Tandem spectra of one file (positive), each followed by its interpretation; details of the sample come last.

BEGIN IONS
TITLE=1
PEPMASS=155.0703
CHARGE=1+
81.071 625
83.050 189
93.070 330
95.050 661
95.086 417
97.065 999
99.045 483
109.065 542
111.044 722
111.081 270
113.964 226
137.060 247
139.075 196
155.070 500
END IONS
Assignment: Composition C8H11O3+; not identified further. Confidence 1.00. It comes off at 87 s.
Fragment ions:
155.070: C8H11O3+ (precursor)
137.060: C8H9O2+ loss of H2O
111.081: C7H11O+ loss of CO2
111.044: C6H7O2+ loss of C2H4O
109.065: C7H9O+ loss of CH2O2
99.045: C5H7O2+ loss of C3H4O
97.065: C6H9O+ loss of C2H2O2
95.050: C6H7O+ loss of C2H4O2
93.070: C7H9+ loss of CH2O3
83.050: C5H7O+ loss of C3H4O2
81.071: C6H9+ loss of C2H2O3

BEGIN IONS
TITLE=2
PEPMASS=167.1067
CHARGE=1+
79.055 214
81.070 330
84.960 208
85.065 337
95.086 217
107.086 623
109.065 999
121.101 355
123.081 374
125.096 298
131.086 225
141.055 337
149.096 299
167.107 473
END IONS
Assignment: Composition C10H15O2+; not identified further. Confidence 1.00. It comes off at 89 s.
Fragment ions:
167.107: C10H15O2+ (precursor)
131.086: C10H11+ loss of 2 H2O
109.065: C7H9O+ loss of C3H6O
107.086: C8H11+ loss of C2H4O2
95.086: C7H11+ loss of C3H4O2
85.065: C5H9O+ loss of C5H6O
81.070: C6H9+ loss of C4H6O2
79.055: C6H7+ loss of C4H8O2

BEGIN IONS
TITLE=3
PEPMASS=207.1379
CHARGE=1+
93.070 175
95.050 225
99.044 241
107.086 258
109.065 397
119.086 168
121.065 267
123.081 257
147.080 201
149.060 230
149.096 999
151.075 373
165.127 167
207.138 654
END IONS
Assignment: Composition C13H19O2+; not identified further. Confidence 1.00. It comes off at 90 s.
Fragment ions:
207.138: C13H19O2+ (precursor)
165.127: C11H17O+ loss of C2H2O
151.075: C9H11O2+ loss of C4H8
149.060: C9H9O2+ loss of C4H10
147.080: C10H11O+ loss of C3H8O
121.065: C8H9O+ loss of C5H10O
119.086: C9H11+ loss of C4H8O2
109.065: C7H9O+ loss of C6H10O
107.086: C8H11+
99.044: C5H7O2+
95.050: C6H7O+
93.070: C7H9+

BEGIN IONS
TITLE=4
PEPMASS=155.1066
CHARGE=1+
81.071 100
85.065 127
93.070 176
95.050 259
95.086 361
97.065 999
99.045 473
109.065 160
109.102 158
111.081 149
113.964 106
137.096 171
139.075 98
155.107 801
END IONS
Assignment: Composition C9H15O2+; not identified further. Confidence 1.00. It comes off at 91 s.
Fragment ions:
155.107: C9H15O2+ (precursor)
139.075: C8H11O2+ loss of CH4
137.096: C9H13O+ loss of H2O
111.081: C7H11O+ loss of C2H4O
109.102: C8H13+ loss of CH2O2
109.065: C7H9O+ loss of C2H6O
99.045: C5H7O2+ loss of C4H8
97.065: C6H9O+ loss of C3H6O
95.086: C7H11+ loss of C2H4O2
95.050: C6H7O+ loss of C3H8O
93.070: C7H9+ loss of C2H6O2
85.065: C5H9O+ loss of C4H6O
81.071: C6H9+ loss of C3H6O2

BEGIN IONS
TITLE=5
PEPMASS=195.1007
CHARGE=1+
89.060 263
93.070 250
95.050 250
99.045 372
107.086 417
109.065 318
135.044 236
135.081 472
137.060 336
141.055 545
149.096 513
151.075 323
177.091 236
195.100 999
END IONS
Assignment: Composition C11H15O3+; not identified further. Confidence 0.92. It comes off at 93 s.
Fragment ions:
195.100: C11H15O3+ (precursor)
177.091: C11H13O2+ loss of H2O
151.075: C9H11O2+ loss of C2H4O
141.055: C7H9O3+ loss of C4H6
137.060: C8H9O2+ loss of C3H6O
135.044: C8H7O2+ loss of C3H8O
109.065: C7H9O+ loss of C4H6O2
107.086: C8H11+ loss of C3H4O3
99.045: C5H7O2+ loss of C6H8O
95.050: C6H7O+
93.070: C7H9+

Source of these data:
Source given for the study: environmental samples
Acquired on: Q-Exactive
Preparation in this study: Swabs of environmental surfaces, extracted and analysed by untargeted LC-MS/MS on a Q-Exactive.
Material: environmental swab
Setting: human habitat
Title: MS Human Habitat Group 2
